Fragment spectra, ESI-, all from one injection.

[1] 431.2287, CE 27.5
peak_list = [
    (57.0344, 3),
    (59.0138, 100, "C2H3O2-"),
    (71.0139, 16, "C3H3O2-"),
    (73.0294, 4, "C3H5O2-"),
    (83.0138, 3),
    (85.0295, 5, "C4H5O2-"),
    (89.0244, 8, "C3H5O3-"),
    (101.0245, 14, "C4H5O3-"),
    (113.0247, 5, "C5H5O3-"),
    (119.0351, 4, "C4H7O4-"),
    (177.1282, 5, "C12H17O-"),
    (193.1232, 3),
    (205.1235, 4),
    (209.1182, 6, "C12H17O3-"),
    (249.1133, 4),
    (269.0828, 4),
    (269.1394, 20, "C14H21O5-"),
    (371.2097, 5),
    (387.1118, 4),
    (431.2286, 98, "C21H35O9- precursor")
]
Composition C21H35O9-; not identified further.

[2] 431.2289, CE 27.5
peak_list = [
    (59.0138, 100, "C2H3O2-"),
    (71.0139, 5, "C3H3O2-"),
    (89.0245, 6, "C3H5O3-")
]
Composition C21H35O9-; not identified further.

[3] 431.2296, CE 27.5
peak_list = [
    (59.0139, 100, "C2H3O2-"),
    (71.0139, 18, "C3H3O2-"),
    (73.0300, 5, "C3H5O2-"),
    (85.0296, 8, "C4H5O2-"),
    (87.0088, 10),
    (89.0246, 8, "C3H5O3-"),
    (96.8957, 3),
    (101.0248, 12, "C4H5O3-"),
    (113.0249, 9, "C5H5O3-"),
    (161.0458, 10, "C6H9O5-"),
    (209.1543, 6),
    (226.9445, 4),
    (248.8940, 4),
    (358.7547, 3),
    (371.2096, 16),
    (404.2199, 5)
]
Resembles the [M+HCOO]- spectrum of 3,5,5-Trimethyl-4-[3-(beta-D-glucopyranosyloxy)butyl]-2-cyclohexene-1-one (CC1=CC(=O)CC(C)(C)C1CCC(C)OC1OC(CO)C(O)C(O)C1O, m/z 417.2130); the precursor differs by +CH2. So [M+HCOO]- of C20H34O7. Reads as one more CH2 (methylated form or homolog). The formula is firmer than the structure. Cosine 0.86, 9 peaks.

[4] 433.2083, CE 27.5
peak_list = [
    (57.0345, 100, "C3H5O-"),
    (59.0139, 73, "C2H3O2-"),
    (61.9882, 4),
    (71.0139, 20, "C3H3O2-"),
    (73.0295, 7, "C3H5O2-"),
    (83.0138, 3),
    (85.0296, 11, "C4H5O2-"),
    (99.0089, 4),
    (99.0453, 74, "C5H7O2-"),
    (101.0245, 29, "C4H5O3-"),
    (113.0248, 9, "C5H5O3-"),
    (125.0247, 21, "C6H5O3-"),
    (161.0457, 9, "C6H9O5-"),
    (289.1660, 22, "C14H25O6-")
]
C20H33O10-; most likely C20H34O10 as [M-H]-. No structure assigned.

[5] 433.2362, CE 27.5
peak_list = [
    (78.9591, 56, "O3P-"),
    (96.9698, 6, "H2O4P-"),
    (152.9961, 100, "C3H6O5P-"),
    (171.0067, 4),
    (433.2373, 5, "C21H38O7P- precursor")
]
C21H38O7P-; most likely C21H39O7P as [M-H]-. No structure assigned. Class: Glycerophospholipids.

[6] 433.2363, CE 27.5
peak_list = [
    (78.9591, 75, "O3P-"),
    (96.9698, 6, "H2O4P-"),
    (152.9961, 100, "C3H6O5P-"),
    (171.0070, 3),
    (433.2364, 10, "C21H38O7P- precursor")
]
C21H38O7P-; most likely C21H39O7P as [M-H]-. No structure assigned. Class: Glycerophospholipids.

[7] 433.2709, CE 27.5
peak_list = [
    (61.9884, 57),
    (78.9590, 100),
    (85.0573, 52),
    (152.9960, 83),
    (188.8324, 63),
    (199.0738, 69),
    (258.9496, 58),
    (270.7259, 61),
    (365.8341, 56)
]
Unassigned.

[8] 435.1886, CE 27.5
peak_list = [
    (59.0136, 8, "C2H3O2-"),
    (71.0139, 41, "C3H3O2-"),
    (73.0407, 50, "C2H5N2O-"),
    (74.0246, 8, "C2H4NO2-"),
    (88.0405, 58, "C3H6NO2-"),
    (115.0037, 67, "C4H3O4-"),
    (115.0878, 12, "C5H11N2O-"),
    (116.0720, 12, "C5H10NO2-"),
    (132.0304, 43, "C4H6NO4-"),
    (202.1239, 18, "C13H16NO-"),
    (203.0815, 8),
    (227.1187, 22, "C14H15N2O-"),
    (228.1020, 14, "C12H12N4O-•"),
    (245.1294, 52, "C14H17N2O2-"),
    (301.0818, 9),
    (301.1667, 11),
    (319.1776, 60),
    (320.1606, 49),
    (345.1432, 8, "C13H21N4O7- (loss of C7H6)"),
    (391.1985, 31, "C19H27N4O5- (loss of CO2)"),
    (417.1763, 7),
    (435.1870, 100, "C20H27N4O7- precursor")
]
C20H27N4O7-; most likely C20H28N4O7 as [M-H]-. No structure assigned.

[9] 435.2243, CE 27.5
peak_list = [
    (59.0139, 47, "C2H3O2-"),
    (71.0137, 4),
    (101.0249, 3),
    (113.0246, 4, "C5H5O3-"),
    (183.1389, 7, "C11H19O2-"),
    (195.1394, 7, "C12H19O2-"),
    (213.1499, 100, "C12H21O3-"),
    (214.1537, 7)
]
Composition C20H35O10-; not identified further. Class: Fatty Acyls.

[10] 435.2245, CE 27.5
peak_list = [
    (57.0345, 100, "C3H5O-"),
    (59.0139, 71, "C2H3O2-"),
    (71.0139, 12, "C3H3O2-"),
    (73.0295, 6, "C3H5O2-"),
    (83.0140, 4, "C4H3O2-"),
    (85.0297, 7, "C4H5O2-"),
    (99.0453, 81, "C5H7O2-"),
    (101.0245, 33, "C4H5O3-"),
    (113.0246, 5, "C5H5O3-"),
    (125.0247, 20, "C6H5O3-"),
    (161.0450, 5, "C6H9O5-"),
    (291.1815, 37, "C14H27O6-")
]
C20H35O10-; most likely C20H36O10 as [M-H]-. No structure assigned. Class: Saccharolipids.
Possible structures for C20H36O10 [M-H]- (probability): CCCCCC(CC)OC1OC(COC(=O)CC(C)(O)CC(=O)O)C(O)C(O)C1O (0.26); something else (0.74)

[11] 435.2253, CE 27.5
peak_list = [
    (72.0093, 3, "C2H2NO2-"),
    (73.0408, 21, "C2H5N2O-"),
    (87.0089, 6, "C3H3O3-"),
    (113.0360, 5, "C4H5N2O2-"),
    (117.0675, 6, "C4H9N2O2-"),
    (129.1035, 9, "C6H13N2O-"),
    (130.0625, 8, "C4H8N3O2-"),
    (135.0451, 3, "C8H7O2-"),
    (147.0453, 13, "C9H7O2-"),
    (151.0879, 4, "C8H11N2O-"),
    (164.0718, 37, "C9H10NO2-"),
    (168.1146, 14, "C8H14N3O-"),
    (179.0347, 4, "C9H7O4-"),
    (186.1250, 18, "C8H16N3O2-"),
    (225.1360, 26, "C10H17N4O2-"),
    (233.1664, 7, "C14H21N2O-"),
    (238.0946, 3),
    (290.1878, 7, "C16H24N3O2-"),
    (347.2094, 7, "C18H27N4O3- (loss of C3H4O3)"),
    (391.1992, 32, "C19H27N4O5- (loss of C2H4O)"),
    (392.2043, 3),
    (435.2247, 100, "C21H31N4O6- precursor")
]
C21H31N4O6-; most likely C21H32N4O6 as [M-H]-. No structure assigned. Class: Polypeptides.
Possible structures for C21H32N4O6 [M-H]- (probability): CCC(C)C(NC(=O)CNC(=O)C(N)C(C)O)C(=O)NC(Cc1ccccc1)C(=O)O (in silico) (0.10); something else (0.90)

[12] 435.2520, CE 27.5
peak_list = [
    (78.9591, 54, "O3P-"),
    (96.9698, 6, "H2O4P-"),
    (152.9961, 100, "C3H6O5P-"),
    (171.0065, 4, "C3H8O6P-"),
    (435.2520, 5, "C21H40O7P- precursor")
]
LPA 18:1, C21H41O7P, [M-H]- (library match). The chain is known only by its carbons and double bonds. (lysophosphatidic acid). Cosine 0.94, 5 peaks.

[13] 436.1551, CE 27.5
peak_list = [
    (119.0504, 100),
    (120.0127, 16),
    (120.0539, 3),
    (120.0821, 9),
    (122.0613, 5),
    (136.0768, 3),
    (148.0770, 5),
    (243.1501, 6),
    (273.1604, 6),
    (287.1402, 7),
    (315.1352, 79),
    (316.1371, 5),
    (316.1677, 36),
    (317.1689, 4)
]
Unassigned.

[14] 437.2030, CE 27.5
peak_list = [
    (57.0345, 100, "C3H5O-"),
    (59.0138, 85, "C2H3O2-"),
    (61.9884, 13),
    (71.0138, 22, "C3H3O2-"),
    (73.0293, 8, "C3H5O2-"),
    (81.0345, 3),
    (83.0138, 6, "C4H3O2-"),
    (85.0295, 13, "C4H5O2-"),
    (96.9600, 3),
    (99.0090, 5, "C4H3O3-"),
    (99.0452, 79, "C5H7O2-"),
    (101.0245, 33, "C4H5O3-"),
    (113.0245, 9, "C5H5O3-"),
    (125.0247, 26, "C6H5O3-"),
    (161.0452, 9, "C6H9O5-"),
    (293.1615, 29, "C13H25O7-")
]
Composition C19H33O11-; not identified further.

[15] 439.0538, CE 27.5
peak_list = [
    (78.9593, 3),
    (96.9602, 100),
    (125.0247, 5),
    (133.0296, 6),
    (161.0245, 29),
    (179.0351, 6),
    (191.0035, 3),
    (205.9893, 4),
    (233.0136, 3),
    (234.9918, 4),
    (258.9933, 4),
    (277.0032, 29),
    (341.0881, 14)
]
Not annotated.

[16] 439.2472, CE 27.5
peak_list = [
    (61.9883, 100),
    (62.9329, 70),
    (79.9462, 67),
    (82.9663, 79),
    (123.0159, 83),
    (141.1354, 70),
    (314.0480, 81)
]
No confident match or formula.

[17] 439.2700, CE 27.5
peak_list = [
    (277.2173, 100, "C18H29O2-"),
    (278.2208, 10)
]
C24H39O7-; most likely C24H40O7 as [M-H]-. No structure assigned.

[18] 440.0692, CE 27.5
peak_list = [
    (97.0298, 20, "C5H5O2-"),
    (125.0247, 100, "C6H5O3-"),
    (141.0412, 12, "C3H9O6-"),
    (164.0205, 12),
    (165.0044, 17),
    (175.0254, 13),
    (183.0150, 13),
    (192.0157, 13),
    (197.0301, 12, "C5H9O8-"),
    (207.0152, 11),
    (210.0258, 23, "C5H8NO8-"),
    (217.0356, 19, "C8H9O7-"),
    (234.0264, 26),
    (261.0248, 15, "C9H9O9-"),
    (276.0369, 26),
    (278.0159, 29),
    (309.0471, 53, "C11H17O6S2-"),
    (336.0578, 83, "C12H18NO6S2-"),
    (337.0600, 12),
    (380.0479, 73, "C13H18NO8S2- (loss of C2H4O2)"),
    (381.0502, 11),
    (440.0692, 56, "C15H22NO10S2- precursor")
]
Formula only (level 4): ion C15H22NO10S2-; adduct uncertain.

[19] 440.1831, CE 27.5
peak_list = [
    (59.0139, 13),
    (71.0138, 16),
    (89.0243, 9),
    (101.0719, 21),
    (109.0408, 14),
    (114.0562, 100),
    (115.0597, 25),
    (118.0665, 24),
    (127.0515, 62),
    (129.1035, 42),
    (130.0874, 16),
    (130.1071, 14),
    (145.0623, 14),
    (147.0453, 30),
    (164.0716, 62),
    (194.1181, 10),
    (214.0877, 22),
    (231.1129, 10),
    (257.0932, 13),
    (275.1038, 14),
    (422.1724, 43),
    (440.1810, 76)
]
No annotation.

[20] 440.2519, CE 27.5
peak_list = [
    (61.9884, 12),
    (74.0250, 4, "C2H4NO2-"),
    (108.0457, 36, "C6H6NO-"),
    (113.0359, 6, "C4H5N2O2-"),
    (114.0562, 19, "C5H8NO2-"),
    (125.0246, 6, "C6H5O3-"),
    (126.0565, 6, "C6H8NO2-"),
    (130.0626, 5, "C4H8N3O2-"),
    (130.0876, 16, "C6H12NO2-"),
    (135.0453, 4, "C8H7O2-"),
    (139.0765, 6, "C8H11O2-"),
    (152.0724, 4, "C8H10NO2-"),
    (153.0670, 7, "C7H9N2O2-"),
    (168.1143, 6, "C8H14N3O-"),
    (183.1503, 20, "C10H19N2O-"),
    (190.0875, 16, "C11H12NO2-"),
    (195.0766, 4),
    (227.1404, 55, "C11H19N2O3-"),
    (279.1231, 4),
    (396.1317, 5),
    (423.2260, 12, "C20H31N4O6- (loss of NH3)"),
    (440.2519, 100, "C20H34N5O6- precursor")
]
Best ion formula, uncertain: C20H34N5O6-.
